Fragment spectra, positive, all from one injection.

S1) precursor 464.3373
81.071 74 C6H9+
93.070 87 C7H9+
95.050 65 C6H7O+
95.086 100 C7H11+
105.070 75 C8H9+
107.086 101 C8H11+
109.065 69 C7H9O+
109.102 70 C8H13+
112.112 999 C7H14N+
119.086 90 C9H11+
121.102 62 C9H13+
125.097 69 C8H13O+
131.086 68 C10H11+
133.101 75
135.081 78 C9H11O+
145.101 81
245.137 73
259.153 77
415.211 70
429.257 78
446.327 199
464.338 995 C27H46NO5+ precursor
ID: Best ion formula, uncertain: C27H46NO5+. Estimated probability 0.84. Retention time: 9.8 min.

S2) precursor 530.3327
81.071 409 C6H9+
91.055 426 C7H7+
93.070 415 C7H9+
95.086 414 C7H11+
105.070 556 C8H9+
107.086 295 C8H11+
109.102 296 C8H13+
119.086 596 C9H11+
121.101 464 C9H13+
131.086 318 C10H11+
133.101 568
135.117 370 C10H15+
145.101 317
147.117 564 C11H15+
159.117 474 C12H15+
161.133 999 C12H17+
171.117 429 C13H15+
173.133 362 C13H17+
175.148 700 C13H19+
185.133 359 C14H17+
241.195 977 C18H25+
259.206 949 C18H27O+
ID: C27H48NO9+; most likely C27H44O9 as [M+NH4]+. No structure assigned. Estimated probability 0.97. Retention time: 9.8 min.

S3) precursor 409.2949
81.071 576 C6H9+
93.070 582 C7H9+
95.086 999 C7H11+
99.081 359 C6H11O+
105.070 298 C8H9+
107.086 842 C8H11+
109.102 581 C8H13+
111.081 258 C7H11O+
119.086 279 C9H11+
121.101 563 C9H13+
123.117 232 C9H15+
125.096 247 C8H13O+
131.086 239 C10H11+
133.101 285
135.117 321 C10H15+
145.101 310
149.096 327 C10H13O+
151.148 337 C11H19+
177.164 465 C13H21+
195.175 406 C13H23O+
213.185 367
299.165 254
ID: C24H41O5+; most likely C24H40O5 as [M+H]+. No structure assigned. Estimated probability 0.85. Retention time: 9.9 min.

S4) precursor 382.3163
81.071 58 C6H9+
85.102 179 C6H13+
89.060 999 C4H9O2+
95.086 59 C7H11+
107.086 76 C8H11+
109.065 57 C7H9O+
119.086 72 C9H11+
131.086 62 C10H11+
133.086 591
145.101 60
151.097 58 C6H15O4+
177.112 109 C8H17O4+
215.201 69
239.149 305 C10H23O6+ (C9H21N lost)
273.149 62
301.143 58
315.196 69
333.169 82
333.206 60
347.222 59
365.290 306
382.314 65 C19H44NO6+ precursor
ID: C19H44NO6+; most likely C19H40O6 as [M+NH4]+. No structure assigned. Likely class: Organooxygen compounds. Estimated probability 0.92. Retention time: 10.0 min.
Possible structures for C19H40O6 [M+NH4]+ (probability): 3,6,9,12,15-Pentaoxatetracosan-1-ol, CCCCCCCCCOCCOCCOCCOCCOCCO, p=0.30; CC(C)CCCCCCOCCOCCOCCOCCOCCO, p=0.05; CCCCCC(C)CCOCCOCCOCCOCCOCCO, p=0.03; none of these, p=0.62

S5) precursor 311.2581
81.071 801 C6H9+
93.070 537 C7H9+
95.086 999 C7H11+
105.070 408 C8H9+
107.086 584 C8H11+
109.065 510 C7H9O+
109.101 677 C8H13+
119.086 588 C9H11+ (C10H24O3 lost)
121.101 556 C9H13+ (C10H22O3 lost)
133.101 525
135.081 478 C9H11O+ (C10H24O2 lost)
135.117 392 C10H15+ (C9H20O3 lost)
145.101 509
147.117 373 C11H15+ (C8H20O3 lost)
159.117 574 C12H15+ (C7H20O3 lost)
173.133 454
187.112 372
201.128 357
205.123 363
233.190 417
243.174 413
261.185 709
ID: The ion is C19H35O3+. Estimated probability 1.00. Retention time: 10.2 min.
Possible structures for C19H34O3 [M+H]+ (probability): S-Methoprene, COC(C)(C)CCCC(C)CC=CC(C)=CC(=O)OC(C)C, p=0.45; none of these, p=0.55

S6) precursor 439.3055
81.071 237 C6H9+
83.050 104 C5H7O+
93.070 194 C7H9+
95.050 510 C6H7O+
95.086 152 C7H11+
105.070 90 C8H9+
107.086 181 C8H11+
109.065 196 C7H9O+
109.102 999 C8H13+
119.086 102 C9H11+
121.101 146 C9H13+
123.117 141 C9H15+
133.101 104
135.117 113 C10H15+
137.060 282 C8H9O2+
141.091 149 C8H13O2+
145.101 103
151.112 120 C10H15O+
159.117 187 C12H15+
169.086 365 C9H13O3+
193.159 160 C13H21O+
219.138 88
ID: C25H43O6+; most likely C25H42O6 as [M+H]+. No structure assigned. Estimated probability 0.96. Retention time: 10.2 min.

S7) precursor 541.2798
93.071 302 C7H9+
95.050 268 C6H7O+
95.086 940 C7H11+
99.045 999 C5H7O2+
99.081 332 C6H11O+
105.070 309 C8H9+
107.050 358 C7H7O+
107.086 538 C8H11+
109.065 338 C7H9O+
109.102 326 C8H13+
111.081 268 C7H11O+
119.086 285 C9H11+
133.101 268
149.096 346 C10H13O+
161.096 445 C11H13O+
173.096 275 C12H13O+
213.091 379 C14H13O2+
215.107 272 C14H15O2+
255.101 300
307.132 506
343.154 373 C20H23O5+ (C11H18O3 lost)
541.277 313 C31H41O8+ precursor
ID: The ion is C31H41O8+. Estimated probability 0.99. Retention time: 10.3 min.

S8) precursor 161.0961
79.055 26 C6H7+ (C5H6O lost)
81.071 15 C6H9+ (C5H4O lost)
83.050 18 C5H7O+ (C6H6 lost)
91.055 98 C7H7+ (C4H6O lost)
93.070 37 C7H9+ (C4H4O lost)
95.050 12
101.060 54
105.070 348 C8H9+ (C3H4O lost)
115.054 25 C9H7+ (C2H6O lost)
117.070 31 C9H9+ (C2H4O lost)
119.086 134 C9H11+ (C2H2O lost)
121.065 36 C8H9O+ (C3H4 lost)
128.062 25
129.055 26
131.086 40 C10H11+ (CH2O lost)
133.065 49 C9H9O+ (C2H4 lost)
133.101 321
143.086 30 C11H11+ (H2O lost)
145.065 15 C10H9O+ (CH4 lost)
146.073 68 C10H10O+•
161.096 999 C11H13O+ precursor
ID: The ion is C11H13O+. Estimated probability 1.00. Retention time: 10.4 min.

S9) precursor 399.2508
83.086 243 C6H11+
98.985 213 H4O4P+
101.096 245 C6H13O+
125.000 69 C2H6O4P+
143.010 180 C2H8O5P+
199.073 999 C6H16O5P+
225.088 24
243.099 32
299.162 328
399.251 47 C18H40O7P+ precursor
ID: The ion is C18H40O7P+. Likely class: Organic phosphoric acids and derivatives. Estimated probability 1.00. Retention time: 10.4 min.

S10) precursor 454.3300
81.071 504 C6H9+
93.070 813 C7H9+
95.086 718 C7H11+
105.070 710 C8H9+
107.086 863 C8H11+
109.102 556 C8H13+
119.086 989 C9H11+
121.065 684 C8H9O+
121.101 839 C9H13+
131.086 545 C10H11+
133.101 847
135.117 673 C10H15+
145.101 646
147.081 999 C10H11O+
147.117 739 C11H15+
159.117 680 C12H15+
161.132 570 C12H17+
171.117 514 C13H15+
173.133 656 C13H17+
187.148 914 C14H19+
436.321 923
454.332 925 C29H44NO3+ precursor
ID: The ion is C29H44NO3+. Estimated probability 0.99. Retention time: 10.4 min.

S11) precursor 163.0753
95.050 48 C6H7O+ (C4H4O lost)
105.034 999 C7H5O+ (C3H6O lost)
107.086 44 C8H11+ (C2O2 lost)
121.101 24
163.075 298 C10H11O2+ precursor
ID: The ion is C10H11O2+. Estimated probability 1.00. Retention time: 10.4 min.

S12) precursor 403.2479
79.055 153 C6H7+
81.071 209 C6H9+
91.055 165 C7H7+
93.070 221 C7H9+
95.086 797 C7H11+
105.070 268 C8H9+
107.086 291 C8H11+
109.065 156 C7H9O+
109.102 320 C8H13+
119.086 311 C9H11+
121.101 204 C9H13+
131.086 226 C10H11+
133.101 999
137.096 282 C9H13O+
149.096 232 C10H13O+
151.075 203 C9H11O2+
161.133 453 C12H17+
169.086 306 C9H13O3+
177.091 188 C11H13O2+
195.102 206 C11H15O3+
385.238 241 C24H33O4+ (H2O lost)
403.249 309 C24H35O5+ precursor
ID: The ion is C24H35O5+. Estimated probability 1.00. Retention time: 10.5 min.

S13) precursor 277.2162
81.071 140 C6H9+ (C12H20O2 lost)
93.070 136 C7H9+ (C11H20O2 lost)
95.086 322 C7H11+ (C11H18O2 lost)
107.086 174 C8H11+ (C10H18O2 lost)
109.101 130 C8H13+ (C10H16O2 lost)
113.096 169 C7H13O+ (C11H16O lost)
119.086 163 C9H11+ (C9H18O2 lost)
121.102 168 C9H13+ (C9H16O2 lost)
133.101 133
135.117 129 C10H15+ (C8H14O2 lost)
147.117 142 C11H15+ (C7H14O2 lost)
149.096 145 C10H13O+ (C8H16O lost)
157.101 159
175.112 126 C12H15O+ (C6H14O lost)
185.133 280
199.148 202
201.163 114
217.158 224
235.170 355 C15H23O2+ (C3H6 lost)
245.154 181
259.206 184 C18H27O+ (H2O lost)
277.216 999 C18H29O2+ precursor
ID: The ion is C18H29O2+. Estimated probability 0.99. Retention time: 10.6 min.

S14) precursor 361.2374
79.055 168 C6H7+
91.055 262 C7H7+
93.070 216 C7H9+
95.086 198 C7H11+
97.065 544 C6H9O+
101.060 999 C5H9O2+
105.070 183 C8H9+
107.086 175 C8H11+
117.070 158 C9H9+
119.086 188 C9H11+
123.081 210 C8H11O+
125.060 303 C7H9O2+
129.055 554 C6H9O3+
129.070 159 C10H9+
131.086 161 C10H11+
133.101 147
143.086 183 C11H11+
145.101 147
147.081 161 C10H11O+
149.096 141 C10H13O+
185.133 217 C14H17+ (C8H16O4 lost)
329.212 165 C21H29O3+ (CH4O lost)
ID: The ion is C22H33O4+. Estimated probability 1.00. Retention time: 10.6 min.

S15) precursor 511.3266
81.070 154 C6H9+
83.050 110 C5H7O+
93.070 130 C7H9+
95.050 233 C6H7O+
95.086 70 C7H11+
105.070 75 C8H9+
107.086 172 C8H11+
109.065 140 C7H9O+
109.101 999 C8H13+
121.101 93 C9H13+
123.117 112 C9H15+
135.080 66 C9H11O+
137.060 116 C8H9O2+
141.091 112 C8H13O2+
145.101 90
151.112 101 C10H15O+
159.117 117 C12H15+
169.086 145 C9H13O3+
183.117 81 C14H15+
193.159 156 C13H21O+
203.107 67 C13H15O2+
219.138 66 C14H19O2+
ID: C28H47O8+; most likely C28H46O8 as [M+H]+. No structure assigned. Estimated probability 0.93. Retention time: 10.7 min.

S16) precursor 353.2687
81.071 573 C6H9+
91.055 276 C7H7+
93.070 447 C7H9+
95.050 315 C6H7O+
95.086 954 C7H11+
105.070 420 C8H9+
107.086 616 C8H11+
109.065 290 C7H9O+
109.102 999 C8H13+
119.086 497 C9H11+
121.102 749 C9H13+
133.102 387
135.117 427 C10H15+
137.133 325 C10H17+
145.101 360
149.132 270 C11H17+
159.117 271 C12H15+ (C9H22O4 lost)
161.132 476 C12H17+ (C9H20O4 lost)
167.107 356 C10H15O2+ (C11H22O2 lost)
175.148 303 C13H19+ (C8H18O4 lost)
317.248 561
335.260 382 C21H35O3+ (H2O lost)
ID: C21H37O4+; most likely C21H36O4 as [M+H]+. No structure assigned. Estimated probability 0.89. Retention time: 10.7 min.

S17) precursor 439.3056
81.071 281 C6H9+
91.055 103 C7H7+
93.070 224 C7H9+
95.050 527 C6H7O+
95.086 218 C7H11+
105.070 142 C8H9+
107.086 195 C8H11+
109.065 207 C7H9O+
109.102 999 C8H13+
119.086 132 C9H11+
121.101 180 C9H13+
123.117 167 C9H15+
133.102 127
135.117 147 C10H15+
137.060 210 C8H9O2+
141.091 139 C8H13O2+
145.101 137
151.112 119 C10H15O+
159.117 210 C12H15+
169.086 351 C9H13O3+
183.117 102 C14H15+
193.159 133 C13H21O+
ID: C25H43O6+; most likely C25H42O6 as [M+H]+. No structure assigned. Estimated probability 0.94. Retention time: 10.7 min.

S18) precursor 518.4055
81.071 14
86.097 23
95.086 19
104.107 604 C5H14NO+
109.101 12
132.102 126 C6H14NO2+
327.289 14
355.285 16
518.405 999 C28H56NO7+ precursor
ID: The ion is C28H56NO7+. Estimated probability 0.98. Retention time: 10.7 min.

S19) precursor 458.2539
81.071 101 C6H9+
89.060 105
93.071 87 C7H9+
95.086 145 C7H11+
107.086 84 C8H11+
109.102 117 C8H13+
119.086 83 C9H11+
121.065 149 C8H9O+
121.101 74 C9H13+
123.117 90 C9H15+
133.086 89
133.101 60
135.117 76 C10H15+
149.133 69 C11H17+
165.091 84 C10H13O2+
191.180 138 C14H23+
222.040 235 C10H8NO5+
236.055 372 C11H10NO5+
315.181 131 C16H27O6+ (C10H9N lost)
358.165 85 C20H24NO5+ (C6H12O lost)
380.222 127
440.244 999 C26H34NO5+ (H2O lost)
ID: The ion is C26H36NO6+. Estimated probability 0.99. Retention time: 10.8 min.

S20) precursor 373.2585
81.071 513 C6H9+
83.050 327 C5H7O+
93.070 412 C7H9+
95.086 571 C7H11+
105.070 406 C8H9+
107.086 564 C8H11+
109.102 532 C8H13+
111.044 999 C6H7O2+
115.076 516 C6H11O2+
119.086 375 C9H11+
121.101 466 C9H13+
123.117 323 C9H15+
129.055 734 C6H9O3+
133.101 431
143.071 435 C7H11O3+
145.101 323
147.117 394 C11H15+
157.102 280 C12H13+
159.116 347
161.081 420 C7H13O4+
171.117 313 C13H15+
341.211 314
ID: Best ion formula, uncertain: C20H37O6+. Estimated probability 0.51. Retention time: 10.8 min.

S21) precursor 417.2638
81.070 453 C6H9+
91.055 510 C7H7+
93.070 528 C7H9+
95.086 476 C7H11+
105.070 541 C8H9+
107.086 756 C8H11+
109.102 543 C8H13+
119.086 501 C9H11+
121.102 365 C9H13+
131.086 999 C10H11+
133.101 536
135.081 363 C9H11O+
145.101 382
147.081 402 C10H11O+
149.096 993 C10H13O+
159.081 415 C11H11O+
175.112 751 C12H15O+
177.091 752 C11H13O2+
183.102 658 C10H15O3+
209.117 779
227.127 487
417.266 909 C25H37O5+ precursor
ID: The ion is C25H37O5+. Estimated probability 1.00. Retention time: 10.8 min.

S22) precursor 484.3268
79.055 335 C6H7+
95.086 850 C7H11+
105.070 253 C8H9+
107.086 339 C8H11+
109.065 269 C7H9O+
109.102 623 C8H13+
119.086 277 C9H11+
125.060 308 C7H9O2+
131.086 288 C10H11+
133.101 447
135.081 256 C9H11O+
137.096 417 C9H13O+
149.096 330 C10H13O+
151.076 323 C9H11O2+
157.086 494 C8H13O3+
177.091 492 C11H13O2+
183.102 999 C10H15O3+
209.117 599 C12H17O3+
227.128 767
229.159 299 C16H21O+
399.253 762
417.263 782
ID: C26H46NO7+; most likely C26H42O7 as [M+NH4]+. No structure assigned. Estimated probability 0.98. Retention time: 10.9 min.

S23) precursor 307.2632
81.070 757 C6H9+
83.086 498 C6H11+
93.070 282 C7H9+
95.086 999 C7H11+
97.102 420 C7H13+
107.086 425 C8H11+
109.102 821 C8H13+ (C12H22O2 lost)
111.117 191 C8H15+ (C12H20O2 lost)
121.101 488 C9H13+ (C11H22O2 lost)
123.117 531 C9H15+ (C11H20O2 lost)
135.117 347 C10H15+ (C10H20O2 lost)
137.133 278 C10H17+ (C10H18O2 lost)
149.133 384 C11H17+ (C9H18O2 lost)
151.148 208 C11H19+ (C9H16O2 lost)
163.112 185 C11H15O+ (C9H20O lost)
163.148 270 C12H19+ (C8H16O2 lost)
177.128 176 C12H17O+ (C8H18O lost)
177.164 178 C13H21+ (C7H14O2 lost)
207.211 294 C15H27+ (C5H8O2 lost)
261.258 333
289.253 301 C20H33O+ (H2O lost)
307.263 188 C20H35O2+ precursor
ID: The ion is C20H35O2+. Estimated probability 1.00. Retention time: 10.9 min.

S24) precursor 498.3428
79.055 200 C6H7+
81.071 213 C6H9+
91.055 181 C7H7+
93.070 330 C7H9+
95.086 999 C7H11+
105.071 228 C8H9+
107.086 510 C8H11+
109.102 290 C8H13+
119.086 281 C9H11+
121.102 184 C9H13+
123.117 162 C9H15+
133.102 200
135.117 382 C10H15+
145.102 200
149.097 160 C10H13O+
151.076 163 C9H11O2+
173.081 197 C8H13O4+
183.103 283 C10H15O3+
199.133 262 C11H19O3+
281.175 287
399.253 407
417.263 342
ID: C27H48NO7+; most likely C27H44O7 as [M+NH4]+. No structure assigned. Estimated probability 0.92. Retention time: 11.0 min.

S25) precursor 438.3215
83.086 24
85.102 156 C6H13+
89.060 999
95.050 24
97.102 39
107.071 21
109.102 47 C8H13+
111.117 22
133.086 482
151.097 40 C6H15O4+
177.112 85
195.123 30
239.149 162
271.263 31
421.353 175
ID: The ion is C25H44NO5+. This ion alone may not settle the call. Estimated probability 0.93. Retention time: 11.1 min.

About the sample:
Source given for the study: environmental samples
Mass spectrometer: Q Exactive
This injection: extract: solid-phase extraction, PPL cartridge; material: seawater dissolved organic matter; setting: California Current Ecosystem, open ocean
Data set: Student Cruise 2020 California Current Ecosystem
